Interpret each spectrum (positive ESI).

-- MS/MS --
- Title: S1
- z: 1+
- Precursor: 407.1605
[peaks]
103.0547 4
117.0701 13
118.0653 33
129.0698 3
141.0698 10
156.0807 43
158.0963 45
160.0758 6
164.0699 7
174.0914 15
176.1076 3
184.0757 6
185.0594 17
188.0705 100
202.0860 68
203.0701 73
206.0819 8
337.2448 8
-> The ion is C23H23N2O5+. This ion alone may not settle the call. (p = 0.93). Observed at 4.7 min.

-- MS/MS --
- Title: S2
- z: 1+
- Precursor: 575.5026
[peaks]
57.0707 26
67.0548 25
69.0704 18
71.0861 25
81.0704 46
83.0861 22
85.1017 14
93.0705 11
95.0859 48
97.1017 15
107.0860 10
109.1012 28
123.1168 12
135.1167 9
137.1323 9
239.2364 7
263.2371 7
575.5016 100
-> Likely formula C37H68O5 ([M+H-H2O]+, ion C37H67O4+). (p = 0.94). Observed at 7.4 min.

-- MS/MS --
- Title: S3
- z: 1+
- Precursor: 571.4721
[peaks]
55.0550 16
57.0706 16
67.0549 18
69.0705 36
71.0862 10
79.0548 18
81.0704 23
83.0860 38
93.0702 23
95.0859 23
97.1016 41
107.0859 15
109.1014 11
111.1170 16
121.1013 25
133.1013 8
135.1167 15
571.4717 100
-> The ion is C37H63O4+. (p = 0.99). Observed at 7.4 min.

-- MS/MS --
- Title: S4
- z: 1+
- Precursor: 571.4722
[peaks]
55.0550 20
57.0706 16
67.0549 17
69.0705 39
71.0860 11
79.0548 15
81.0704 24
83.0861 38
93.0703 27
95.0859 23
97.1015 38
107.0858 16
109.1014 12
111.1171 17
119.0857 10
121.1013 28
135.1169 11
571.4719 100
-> The ion is C37H63O4+. (p = 0.99). Observed at 7.2 min.

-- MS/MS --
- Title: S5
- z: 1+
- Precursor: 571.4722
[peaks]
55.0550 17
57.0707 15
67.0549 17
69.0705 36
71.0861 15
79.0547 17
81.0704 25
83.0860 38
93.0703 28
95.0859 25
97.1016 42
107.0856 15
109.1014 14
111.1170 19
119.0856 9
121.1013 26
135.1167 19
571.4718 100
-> The ion is C37H63O4+. (p = 0.99). Observed at 7.3 min.

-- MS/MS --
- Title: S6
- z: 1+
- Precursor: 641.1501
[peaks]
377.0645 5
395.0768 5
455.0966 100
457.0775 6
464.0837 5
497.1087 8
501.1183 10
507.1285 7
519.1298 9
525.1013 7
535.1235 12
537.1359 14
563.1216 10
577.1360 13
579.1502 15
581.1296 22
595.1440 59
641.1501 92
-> Likely formula C31H28O15 ([M+H]+, ion C31H29O15+). (p = 0.96). Observed at 7.2 min.

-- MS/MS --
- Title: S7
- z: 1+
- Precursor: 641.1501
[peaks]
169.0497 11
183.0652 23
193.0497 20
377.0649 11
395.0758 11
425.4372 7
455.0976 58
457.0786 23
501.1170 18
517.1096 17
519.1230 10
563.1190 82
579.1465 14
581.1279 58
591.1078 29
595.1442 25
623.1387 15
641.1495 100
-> Likely formula C31H28O15 ([M+H]+, ion C31H29O15+). (p = 0.98). Observed at 7.3 min.

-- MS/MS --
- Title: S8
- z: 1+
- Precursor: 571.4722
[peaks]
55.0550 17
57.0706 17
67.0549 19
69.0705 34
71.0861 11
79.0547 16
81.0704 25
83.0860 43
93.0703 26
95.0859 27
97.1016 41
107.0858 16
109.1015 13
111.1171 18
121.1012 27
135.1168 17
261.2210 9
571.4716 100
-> The ion is C37H63O4+. (p = 0.99). Observed at 7.4 min.

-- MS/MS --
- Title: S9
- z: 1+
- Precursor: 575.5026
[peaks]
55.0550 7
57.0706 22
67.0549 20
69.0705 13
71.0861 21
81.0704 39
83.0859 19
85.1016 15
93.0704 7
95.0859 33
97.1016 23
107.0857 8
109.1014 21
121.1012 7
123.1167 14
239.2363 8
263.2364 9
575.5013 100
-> Likely formula C37H68O5 ([M+H-H2O]+, ion C37H67O4+). (p = 0.94). Observed at 7.3 min.

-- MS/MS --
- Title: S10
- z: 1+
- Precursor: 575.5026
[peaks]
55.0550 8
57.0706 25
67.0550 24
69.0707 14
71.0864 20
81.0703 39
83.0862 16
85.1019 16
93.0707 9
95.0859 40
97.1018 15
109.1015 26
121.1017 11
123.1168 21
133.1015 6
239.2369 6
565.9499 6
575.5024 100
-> Likely formula C37H68O5 ([M+H-H2O]+, ion C37H67O4+). (p = 0.92). Observed at 7.3 min.

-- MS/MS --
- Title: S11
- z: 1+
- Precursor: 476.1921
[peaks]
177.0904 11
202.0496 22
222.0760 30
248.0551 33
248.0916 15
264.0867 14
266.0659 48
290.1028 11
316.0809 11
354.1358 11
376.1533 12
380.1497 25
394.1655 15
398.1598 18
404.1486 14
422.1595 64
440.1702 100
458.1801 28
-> The ion is C24H30NO9+. (p = 1.00). Observed at 5.0 min.

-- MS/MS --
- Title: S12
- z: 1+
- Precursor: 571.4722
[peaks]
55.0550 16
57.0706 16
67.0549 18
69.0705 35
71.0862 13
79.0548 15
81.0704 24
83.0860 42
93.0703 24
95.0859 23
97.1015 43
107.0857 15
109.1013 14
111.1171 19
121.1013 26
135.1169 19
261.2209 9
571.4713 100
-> The ion is C37H63O4+. (p = 0.99). Observed at 7.3 min.

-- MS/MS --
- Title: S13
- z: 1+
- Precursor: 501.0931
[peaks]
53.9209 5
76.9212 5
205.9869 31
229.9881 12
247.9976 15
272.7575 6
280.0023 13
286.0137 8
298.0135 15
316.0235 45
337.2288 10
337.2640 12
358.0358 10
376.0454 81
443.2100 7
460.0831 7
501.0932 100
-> No annotation. Observed at 4.9 min.

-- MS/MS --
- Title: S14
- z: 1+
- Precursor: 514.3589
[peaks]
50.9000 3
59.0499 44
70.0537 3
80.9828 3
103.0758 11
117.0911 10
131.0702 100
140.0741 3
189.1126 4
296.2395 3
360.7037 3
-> Likely formula C24H48O10 ([M+NH4]+, ion C24H52NO10+). (p = 0.98). Observed at 6.8 min.
Chance of each structure for C24H48O10 [M+NH4]+: 0.16 CC(O)COC(C)COC(C)COC(C)COC(C)COC(C)COC(C)COC(C)C(=O)O (in silico); 0.08 CC(O)COC(C)COC(C)COC(C)C(=O)OC(C)COC(C)COC(C)COC(C)CO; 0.04 CC(O)COC(C)COC(C)COC(C)COC(C)COC(C)COC(C)COCCC(=O)O; 0.72 not listed

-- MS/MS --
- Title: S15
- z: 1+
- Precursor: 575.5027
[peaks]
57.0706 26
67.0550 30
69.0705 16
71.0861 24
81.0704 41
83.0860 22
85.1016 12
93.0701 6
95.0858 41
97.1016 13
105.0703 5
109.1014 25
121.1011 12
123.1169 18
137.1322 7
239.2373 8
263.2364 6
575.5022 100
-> Likely formula C37H68O5 ([M+H-H2O]+, ion C37H67O4+). (p = 0.92). Observed at 7.3 min.

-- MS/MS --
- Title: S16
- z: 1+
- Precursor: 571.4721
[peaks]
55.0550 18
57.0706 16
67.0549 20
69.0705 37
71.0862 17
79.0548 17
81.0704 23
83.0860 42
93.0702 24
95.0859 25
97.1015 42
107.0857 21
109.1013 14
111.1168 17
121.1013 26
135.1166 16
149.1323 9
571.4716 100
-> The ion is C37H63O4+. (p = 0.99). Observed at 7.3 min.

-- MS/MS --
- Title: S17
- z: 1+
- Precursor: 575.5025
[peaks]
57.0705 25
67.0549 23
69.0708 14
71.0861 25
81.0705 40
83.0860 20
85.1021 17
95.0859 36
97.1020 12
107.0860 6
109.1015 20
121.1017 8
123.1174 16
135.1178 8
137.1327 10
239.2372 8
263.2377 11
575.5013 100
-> Likely formula C37H68O5 ([M+H-H2O]+, ion C37H67O4+). Class: Glycerolipids. (p = 0.94). Observed at 7.3 min.

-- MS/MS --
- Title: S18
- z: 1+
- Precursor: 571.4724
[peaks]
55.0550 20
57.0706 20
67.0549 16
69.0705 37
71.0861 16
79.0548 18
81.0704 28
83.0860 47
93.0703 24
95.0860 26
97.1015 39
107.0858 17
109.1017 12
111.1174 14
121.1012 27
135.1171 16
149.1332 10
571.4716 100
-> The ion is C37H63O4+. (p = 0.99). Observed at 7.2 min.

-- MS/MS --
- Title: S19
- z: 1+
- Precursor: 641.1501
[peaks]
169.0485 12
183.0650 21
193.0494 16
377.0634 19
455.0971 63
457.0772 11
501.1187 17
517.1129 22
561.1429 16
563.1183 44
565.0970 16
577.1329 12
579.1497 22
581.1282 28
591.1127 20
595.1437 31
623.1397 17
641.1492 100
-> Likely formula C31H28O15 ([M+H]+, ion C31H29O15+). (p = 0.95). Observed at 7.4 min.

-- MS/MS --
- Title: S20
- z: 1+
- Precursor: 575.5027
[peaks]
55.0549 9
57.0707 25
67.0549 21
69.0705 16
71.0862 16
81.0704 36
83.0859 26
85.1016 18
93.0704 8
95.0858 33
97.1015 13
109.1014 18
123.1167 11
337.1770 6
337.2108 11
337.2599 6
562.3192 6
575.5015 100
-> Likely formula C37H68O5 ([M+H-H2O]+, ion C37H67O4+). Class: Glycerolipids. (p = 0.91). Observed at 7.3 min.

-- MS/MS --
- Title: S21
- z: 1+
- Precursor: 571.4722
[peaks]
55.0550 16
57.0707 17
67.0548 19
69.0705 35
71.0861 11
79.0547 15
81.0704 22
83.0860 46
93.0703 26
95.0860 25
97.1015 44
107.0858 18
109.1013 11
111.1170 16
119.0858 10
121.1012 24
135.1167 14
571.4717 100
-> The ion is C37H63O4+. (p = 0.99). Observed at 7.3 min.

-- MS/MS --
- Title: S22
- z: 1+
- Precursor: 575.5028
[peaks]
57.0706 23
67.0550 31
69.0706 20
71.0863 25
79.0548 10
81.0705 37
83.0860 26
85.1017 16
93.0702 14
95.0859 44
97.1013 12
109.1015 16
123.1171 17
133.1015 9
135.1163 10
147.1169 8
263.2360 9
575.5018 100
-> Likely formula C37H68O5 ([M+H-H2O]+, ion C37H67O4+). (p = 0.92). Observed at 7.2 min.

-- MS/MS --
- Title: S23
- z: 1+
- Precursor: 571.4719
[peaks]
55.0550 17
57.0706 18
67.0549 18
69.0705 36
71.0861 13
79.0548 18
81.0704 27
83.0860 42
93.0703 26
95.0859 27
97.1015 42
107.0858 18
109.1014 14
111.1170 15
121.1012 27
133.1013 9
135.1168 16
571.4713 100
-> The ion is C37H63O4+. (p = 0.99). Observed at 7.4 min.

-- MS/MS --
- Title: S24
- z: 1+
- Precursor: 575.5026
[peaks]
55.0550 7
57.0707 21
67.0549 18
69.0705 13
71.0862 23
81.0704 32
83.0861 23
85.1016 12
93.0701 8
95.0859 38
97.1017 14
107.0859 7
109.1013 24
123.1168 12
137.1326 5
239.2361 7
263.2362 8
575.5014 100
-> Likely formula C37H68O5 ([M+H-H2O]+, ion C37H67O4+). (p = 0.94). Observed at 7.4 min.

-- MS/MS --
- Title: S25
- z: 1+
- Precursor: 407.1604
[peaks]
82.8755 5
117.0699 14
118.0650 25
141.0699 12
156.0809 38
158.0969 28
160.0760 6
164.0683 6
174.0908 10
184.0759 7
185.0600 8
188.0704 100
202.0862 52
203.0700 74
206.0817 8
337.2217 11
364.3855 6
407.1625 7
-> The ion is C23H23N2O5+. This ion alone may not settle the call. (p = 0.92). Observed at 4.7 min.

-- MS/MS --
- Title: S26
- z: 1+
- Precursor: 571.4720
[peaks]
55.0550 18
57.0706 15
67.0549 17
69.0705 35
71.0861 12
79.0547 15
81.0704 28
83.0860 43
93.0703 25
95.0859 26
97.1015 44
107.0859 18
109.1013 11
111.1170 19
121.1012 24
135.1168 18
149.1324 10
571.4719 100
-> The ion is C37H63O4+. (p = 0.99). Observed at 7.3 min.

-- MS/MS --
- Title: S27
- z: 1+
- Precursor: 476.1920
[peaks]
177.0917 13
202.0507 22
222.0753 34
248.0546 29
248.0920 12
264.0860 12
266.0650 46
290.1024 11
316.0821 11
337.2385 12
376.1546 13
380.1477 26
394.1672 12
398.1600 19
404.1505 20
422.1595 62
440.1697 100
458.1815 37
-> The ion is C24H30NO9+. (p = 1.00). Observed at 5.0 min.

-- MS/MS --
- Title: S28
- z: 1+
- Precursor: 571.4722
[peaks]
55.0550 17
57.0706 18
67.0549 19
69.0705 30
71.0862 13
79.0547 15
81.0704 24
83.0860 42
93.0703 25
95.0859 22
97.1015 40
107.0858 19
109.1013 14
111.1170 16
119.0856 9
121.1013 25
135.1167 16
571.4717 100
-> The ion is C37H63O4+. (p = 0.99). Observed at 7.4 min.

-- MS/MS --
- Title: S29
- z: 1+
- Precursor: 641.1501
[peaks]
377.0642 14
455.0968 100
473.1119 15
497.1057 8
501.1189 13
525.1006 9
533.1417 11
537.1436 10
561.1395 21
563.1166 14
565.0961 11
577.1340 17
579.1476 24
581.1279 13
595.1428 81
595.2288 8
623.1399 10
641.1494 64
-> Likely formula C31H28O15 ([M+H]+, ion C31H29O15+). (p = 0.96). Observed at 7.3 min.

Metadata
Source: Calathea
Instrument: Orbitrap Fusion
Setting: botanical garden, adult live plants
Material: stem
Dataset: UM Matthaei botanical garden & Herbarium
